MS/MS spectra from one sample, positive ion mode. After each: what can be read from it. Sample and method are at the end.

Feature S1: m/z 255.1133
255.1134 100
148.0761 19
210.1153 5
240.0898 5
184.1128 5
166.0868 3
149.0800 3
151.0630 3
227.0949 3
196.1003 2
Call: The ion is C15H15N2O2+. (p = 1.00). Observed at 702 s.
Peaks:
  255.1134 C15H15N2O2+ precursor
  240.0898 C14H12N2O2+•
  227.0949 C14H13NO2+•
  196.1003 C13H12N2+•
  184.1128 C13H14N+ (C2HNO2 lost)
  166.0868 C9H12NO2+ (C6H3N lost)
  151.0630 C8H9NO2+•
  148.0761 C9H10NO+

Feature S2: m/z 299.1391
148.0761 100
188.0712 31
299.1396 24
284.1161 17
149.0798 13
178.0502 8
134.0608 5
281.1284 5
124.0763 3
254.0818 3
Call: Best formula C17H18N2O3 as [M+H]+; not identified further. Observed at 702 s.
Peaks:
  299.1396 C17H19N2O3+ precursor
  284.1161 C16H16N2O3+•
  188.0712 C11H10NO2+
  178.0502 C9H8NO3+
  148.0761 C9H10NO+
  134.0608 C8H8NO+

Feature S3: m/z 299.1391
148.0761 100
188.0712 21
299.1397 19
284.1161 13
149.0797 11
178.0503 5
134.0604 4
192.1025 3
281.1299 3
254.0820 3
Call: Level 4: C17H18N2O3 | [M+H]+. Observed at 703 s.
Peaks:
  299.1397 C17H19N2O3+ precursor
  284.1161 C16H16N2O3+•
  188.0712 C11H10NO2+
  178.0503 C9H8NO3+
  148.0761 C9H10NO+

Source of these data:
Source given for the study: environmental samples
This injection: material: fracking fluid; method: hydroxyl derivatization
Dataset: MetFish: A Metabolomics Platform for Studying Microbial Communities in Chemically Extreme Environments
